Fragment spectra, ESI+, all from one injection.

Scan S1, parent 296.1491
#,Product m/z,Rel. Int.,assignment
1,136.076,100,C8H10NO+
2,165.055,34,C9H9O3+
3,182.081,34,C9H12NO3+
4,250.143,14,C14H20NO3+ (CH2O2 lost)
5,137.079,7,
6,147.044,4,C9H7O2+
7,123.044,4,
8,70.065,4,
9,166.059,3,
10,55.996,3,
11,202.214,3,
12,149.124,3,
13,162.048,3,
14,210.128,3,
15,179.081,3,
16,77.965,3,
17,100.969,2,
Assignment: Ion C15H22NO5+, likely [M+H]+ of C15H21NO5; structure open. Class: Carboxylic acids and derivatives. Estimated probability 0.97. Retention 3.0 min.

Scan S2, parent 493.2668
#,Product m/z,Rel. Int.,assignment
1,72.081,100,C4H10N+
2,201.124,96,C9H17N2O3+
3,86.097,71,C5H12N+
4,229.119,35,C10H17N2O4+
5,265.154,30,C14H21N2O3+
6,70.066,20,C4H8N+
7,120.081,20,C8H10N+
8,166.086,10,C9H12NO2+
9,129.103,8,C6H13N2O+
10,328.187,8,C15H26N3O5+
11,378.672,8,
12,155.118,7,C8H15N2O+
13,202.128,7,
14,283.167,7,C14H23N2O4+
15,427.661,7,
16,436.154,7,
17,73.084,6,
18,405.378,6,
19,275.168,6,
20,211.834,6,
21,137.892,6,
22,434.071,6,
23,178.071,6,C6H12NO5+
24,150.091,6,C9H12NO+
25,274.857,6,
26,169.086,6,C9H13O3+
27,140.130,5,
28,84.081,5,C5H10N+
Assignment: Ion C24H37N4O7+, likely [M+H]+ of C24H36N4O7; structure open. Class: Polypeptides. Estimated probability 0.96. Retention 3.0 min.

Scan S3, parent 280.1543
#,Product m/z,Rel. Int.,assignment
1,136.076,100,C8H10NO+ tyrosine immonium
2,182.082,74,C9H12NO3+ (C6H10O lost)
3,165.055,55,C9H9O3+
4,81.070,23,
5,137.079,8,
6,123.044,8,C7H7O2+
7,183.085,7,
8,147.044,7,C9H7O2+
9,119.049,5,C8H7O+
10,166.058,5,
11,71.086,3,C5H11+
12,99.080,3,C6H11O+
13,234.149,3,C14H20NO2+ (CH2O2 lost)
Assignment: Level 2: C15H21NO4 | [M+H]+ | CCCCCC(=O)NC(Cc1ccc(O)cc1)C(=O)O Regioisomers cannot be ruled out by MS2. Retention 3.3 min.

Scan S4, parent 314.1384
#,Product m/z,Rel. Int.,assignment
1,136.076,100,C8H10NO+
2,182.081,72,C9H12NO3+
3,165.055,37,C9H9O3+
4,105.070,36,C8H9+
5,80.948,31,
6,74.097,11,
7,183.085,9,
8,268.133,8,C17H18NO2+ (CH2O2 lost)
9,137.079,6,
10,147.044,5,C9H7O2+
11,195.040,5,
12,157.080,5,
13,91.890,5,
14,164.930,5,
15,234.092,4,
16,158.948,4,
17,91.054,4,C7H7+
18,241.169,4,
19,96.034,4,
Assignment: Level 3: C18H19NO4 | [M+H]+ | O=C(CCc1ccccc1)NC(Cc1ccc(O)cc1)C(=O)O or isomer. Retention 3.5 min.

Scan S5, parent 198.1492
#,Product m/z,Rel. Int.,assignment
1,72.081,100,C4H10N+
2,106.992,25,
3,125.003,22,
4,158.003,21,
5,128.951,18,
6,81.070,12,C6H9+
7,74.097,11,C4H12N+
8,176.014,8,
9,153.139,8,
10,146.962,7,
11,170.178,7,
12,62.982,6,
13,141.139,6,
14,172.076,6,
15,97.008,6,
16,95.085,6,C7H11+
17,55.055,5,C4H7+
18,135.946,5,
19,158.961,4,
20,70.065,4,C4H8N+
21,153.102,4,
22,73.084,4,
23,88.968,4,
24,100.076,4,
25,57.070,3,
26,107.951,3,
27,174.986,3,
28,181.097,3,
Assignment: Ion formula C11H20NO2+; adduct and structure open. Estimated probability 0.98. Retention 3.5 min.

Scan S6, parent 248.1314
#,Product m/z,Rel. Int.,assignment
1,150.058,100,C5H12NO2S+ (C6H10O lost)
2,104.053,70,C4H10NS+
3,133.032,36,C5H9O2S+
4,81.070,35,C6H9+
5,56.050,22,C3H6N+
6,200.128,19,C10H18NO3+ (CH4S lost)
7,151.062,5,
8,71.086,5,C5H11+
9,99.080,5,C6H11O+
10,102.055,4,C4H8NO2+
11,154.123,4,C9H16NO+ (C2H6O2S lost)
12,105.056,3,
13,61.011,3,C2H5S+
14,202.126,3,C10H20NOS+ (CH2O2 lost)
15,82.073,2,
16,201.132,2,
Assignment: Met-C6:0, C11H21NO3S, [M+H]+, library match (level 2). SMILES CCCCCC(=O)NC(CCSC)C(=O)O No standard was run, so an isomer is possible. Retention 3.5 min.

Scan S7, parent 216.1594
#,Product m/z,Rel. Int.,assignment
1,72.081,100,C4H10N+
2,118.086,69,C5H12NO2+ (C6H10O lost)
3,81.070,42,C6H9+
4,71.086,6,C5H11+
5,99.080,6,C6H11O+
6,73.084,4,
7,170.154,4,C10H20NO+ (CH2O2 lost)
8,119.090,4,
9,80.948,3,
10,82.073,3,
11,55.055,3,
Assignment: Ion C11H22NO3+, likely [M+H]+ of C11H21NO3; structure open. Estimated probability 0.96. Retention 3.5 min.

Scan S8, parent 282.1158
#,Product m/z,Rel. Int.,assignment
1,150.058,100,C5H12NO2S+
2,104.053,99,C4H10NS+
3,105.070,58,C8H9+
4,133.032,44,C5H9O2S+
5,56.050,36,C3H6N+
6,234.113,23,C13H16NO3+ (CH4S lost)
7,117.037,10,C5H9OS+
8,61.011,8,C2H5S+
9,188.108,8,C12H14NO+ (C2H6O2S lost)
10,106.073,7,
11,102.055,6,C4H8NO2+
12,133.065,5,C9H9O+
13,191.919,5,
14,80.948,5,
15,253.156,4,
16,235.929,4,
17,96.128,4,
18,52.052,3,
Assignment: Ion C14H20NO3S+, likely [M+H]+ of C14H19NO3S; structure open. Estimated probability 0.99. Retention 3.6 min.

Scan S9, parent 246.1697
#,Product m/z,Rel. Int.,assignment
1,86.097,100,C5H12N+
2,132.102,39,C6H14NO2+
3,124.087,33,
4,200.165,26,C11H22NO2+ (CH2O2 lost)
5,150.059,8,
6,87.100,7,
7,104.053,6,
8,81.070,4,C6H9+
9,183.872,4,
10,101.060,3,
11,201.169,3,
12,109.101,3,
13,96.048,3,
14,87.090,3,
15,120.081,3,
16,80.948,3,
Assignment: Ion formula C12H24NO4+; adduct and structure open. Estimated probability 1.00. Retention 3.6 min.

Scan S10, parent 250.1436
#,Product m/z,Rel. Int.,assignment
1,72.081,100,C4H10N+
2,118.086,59,C5H12NO2+
3,105.070,43,C8H9+
4,204.138,11,C13H18NO+ (CH2O2 lost)
5,120.081,11,C8H10N+
6,166.086,7,C9H12NO2+ (C5H8O lost)
7,73.084,5,
8,55.055,4,C4H7+
9,106.073,4,
10,57.070,2,
11,250.143,2,C14H20NO3+ (precursor)
12,133.065,2,
Assignment: Ion formula C14H20NO3+; adduct and structure open. Class: Carboxylic acids and derivatives. Estimated probability 1.00. Retention 3.6 min.

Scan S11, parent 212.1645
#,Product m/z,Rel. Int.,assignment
1,86.096,100,C5H12N+
2,88.076,36,C4H10NO+
3,141.139,27,
4,81.070,22,C6H9+
5,167.154,18,
6,70.065,14,C4H8N+
7,82.945,13,
8,69.070,12,C5H9+
9,95.086,12,C7H11+
10,126.128,12,C8H16N+ (C4H6O2 lost)
11,96.081,11,C6H10N+
12,91.889,11,
13,72.081,10,C4H10N+
14,100.112,10,C6H14N+
15,121.101,9,C9H13+ (C3H9NO2 lost)
16,135.117,9,C10H15+ (C2H7NO2 lost)
17,91.054,8,C7H7+
18,98.096,7,C6H12N+
19,97.065,7,C6H9O+
20,55.055,6,C4H7+
21,119.086,6,C9H11+ (C3H11NO2 lost)
22,83.086,6,C6H11+
23,159.117,6,C12H15+ (2 H2O + NH3 lost)
24,105.070,6,C8H9+
25,195.138,6,C12H19O2+ (NH3 lost)
26,83.022,6,
27,89.060,6,
28,195.077,5,
Assignment: Ion formula C12H22NO2+; adduct and structure open. Estimated probability 0.98. Retention 3.8 min.

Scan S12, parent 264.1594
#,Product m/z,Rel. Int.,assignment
1,86.096,100,C5H12N+
2,132.102,44,C6H14NO2+
3,105.070,34,C8H9+
4,128.954,13,
5,218.154,11,C14H20NO+ (CH2O2 lost)
6,87.100,6,
7,80.948,3,
8,264.158,3,C15H22NO3+ (precursor)
9,133.105,3,
10,69.070,3,
11,106.074,2,
12,127.966,2,
Assignment: Ion C15H22NO3+, likely [M+H]+ of C15H21NO3; structure open. Class: Carboxylic acids and derivatives. Estimated probability 0.97. Retention 3.9 min.

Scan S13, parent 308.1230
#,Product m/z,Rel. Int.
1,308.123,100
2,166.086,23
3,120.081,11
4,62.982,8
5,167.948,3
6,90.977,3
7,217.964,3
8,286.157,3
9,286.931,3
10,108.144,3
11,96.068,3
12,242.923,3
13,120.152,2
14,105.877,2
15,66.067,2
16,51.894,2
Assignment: No confident match or formula. Retention 4.0 min.

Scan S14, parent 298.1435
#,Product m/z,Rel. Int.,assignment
1,120.081,100,C8H10N+
2,166.086,60,C9H12NO2+
3,105.070,25,C8H9+
4,121.084,8,
5,167.090,6,
6,57.070,2,
7,196.098,2,
Assignment: Ion C18H20NO3+, likely [M+H]+ of C18H19NO3; structure open. Estimated probability 0.99. Retention 4.1 min.

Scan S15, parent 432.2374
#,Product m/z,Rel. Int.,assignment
1,105.070,100,C8H9+
2,121.065,28,C8H9O+
3,90.977,10,
4,375.211,8,
5,69.034,7,C4H5O+
6,93.070,6,C7H9+
7,428.905,6,
8,119.086,6,C9H11+
9,91.890,6,
10,119.050,5,C8H7O+
11,106.073,5,
12,267.041,5,
13,61.053,4,
Assignment: Ion C24H34NO6+, likely [M+NH4]+ of C24H30O6; structure open. Estimated probability 0.94. Retention 4.4 min.

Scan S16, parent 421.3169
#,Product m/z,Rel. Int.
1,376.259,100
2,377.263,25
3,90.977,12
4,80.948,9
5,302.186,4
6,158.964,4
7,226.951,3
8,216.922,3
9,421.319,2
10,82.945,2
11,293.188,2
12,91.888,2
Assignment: Not annotated. Retention 4.6 min.

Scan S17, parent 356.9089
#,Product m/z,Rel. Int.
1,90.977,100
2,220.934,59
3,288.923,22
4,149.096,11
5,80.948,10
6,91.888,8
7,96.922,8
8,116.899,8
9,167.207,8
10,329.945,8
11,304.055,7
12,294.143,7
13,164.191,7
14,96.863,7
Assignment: Unassigned. Retention 4.9 min.

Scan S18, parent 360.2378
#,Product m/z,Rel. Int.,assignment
1,171.065,100,C8H11O4+
2,153.055,53,C8H9O3+
3,163.075,50,C10H11O2+
4,227.128,23,C12H19O4+
5,129.018,23,C5H5O4+
6,125.060,22,C7H9O2+
7,105.034,21,C7H5O+
8,283.190,15,C16H27O4+ (C2H7NO2 lost)
9,135.045,14,C8H7O2+
10,90.977,13,
11,80.948,12,
12,306.221,10,
13,154.058,9,
14,154.013,9,C6H4NO4+
15,75.946,8,
16,300.929,7,
17,187.144,7,
18,193.864,7,
19,242.907,7,
20,113.060,6,C6H9O2+
21,53.913,6,
22,98.017,6,
23,55.936,5,
Assignment: Ion C18H34NO6+, likely [M+NH4]+ of C18H30O6; structure open. Estimated probability 0.93. Retention 5.8 min.

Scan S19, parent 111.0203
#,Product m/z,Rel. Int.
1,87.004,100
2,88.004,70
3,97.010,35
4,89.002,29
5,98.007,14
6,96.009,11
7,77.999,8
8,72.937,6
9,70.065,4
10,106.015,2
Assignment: Unknown. Retention 5.8 min.

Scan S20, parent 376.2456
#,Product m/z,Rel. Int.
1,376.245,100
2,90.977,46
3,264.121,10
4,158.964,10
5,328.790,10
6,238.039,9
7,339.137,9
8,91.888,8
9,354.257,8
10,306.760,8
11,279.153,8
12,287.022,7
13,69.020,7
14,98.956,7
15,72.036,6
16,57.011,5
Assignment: Unknown. Retention 6.2 min.

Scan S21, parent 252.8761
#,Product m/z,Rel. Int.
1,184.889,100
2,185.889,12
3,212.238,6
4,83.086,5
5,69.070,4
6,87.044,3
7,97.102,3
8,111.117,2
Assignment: No confident match or formula. Retention 7.0 min.

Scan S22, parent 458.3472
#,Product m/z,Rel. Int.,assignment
1,181.050,100,C9H9O4+
2,119.086,53,C9H11+
3,109.065,52,C7H9O+
4,255.123,23,
5,141.055,18,C7H9O3+
6,157.050,17,C7H9O4+
7,135.081,14,C9H11O+
8,199.060,13,C9H11O5+
9,153.055,10,C8H9O3+
10,182.053,10,
11,71.086,10,C5H11+
12,110.068,7,
13,137.060,6,C8H9O2+
14,57.070,6,C4H9+
15,159.065,6,C7H11O4+
16,184.889,5,
17,81.070,5,C6H9+
18,455.353,5,
19,389.223,5,
20,440.349,5,
21,269.174,5,C15H25O4+
22,345.795,5,
23,316.157,4,
24,51.071,4,
Assignment: Ion formula C25H48NO6+; adduct and structure open. Estimated probability 0.94. Retention 7.3 min.

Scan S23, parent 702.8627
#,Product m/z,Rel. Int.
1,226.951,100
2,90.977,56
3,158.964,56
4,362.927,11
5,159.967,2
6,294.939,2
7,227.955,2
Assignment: Unassigned. Retention 8.2 min.

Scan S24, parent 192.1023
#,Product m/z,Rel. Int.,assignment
1,146.097,100,C10H12N+ (CH2O2 lost)
2,120.081,27,
3,135.117,16,
4,135.044,13,C8H7O2+ (C3H7N lost)
5,192.102,11,C11H14NO2+ (precursor)
6,147.100,8,
7,105.070,8,C8H9+ (C3H5NO2 lost)
8,128.020,8,
9,119.050,7,C8H7O+ (C3H7NO lost)
10,133.065,7,
11,149.082,7,
12,131.050,7,C9H7O+ (C2H7NO lost)
13,118.065,6,
14,91.889,5,
15,149.059,4,C9H9O2+ (C2H5N lost)
16,121.084,4,
17,151.098,3,
18,123.976,3,
19,172.788,3,
20,112.091,3,
21,100.075,3,
22,68.880,3,
23,85.076,3,
Assignment: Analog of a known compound (O=C(O)CNCCCc1ccccc1); mass difference -2.0157, -H2. Likely C11H13NO2, observed as [M+H]+. The formula is firmer than the structure. Retention 8.3 min.

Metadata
Source: Clostridium sordelli
Instrument: Q Exactive
Preparation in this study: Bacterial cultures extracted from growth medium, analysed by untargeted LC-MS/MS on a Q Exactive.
Material: bacterial culture
Time: 72 h
Strain: G001950115 | Paraclostridium sordellii A032
Treatment: no bile acids (control)
Study: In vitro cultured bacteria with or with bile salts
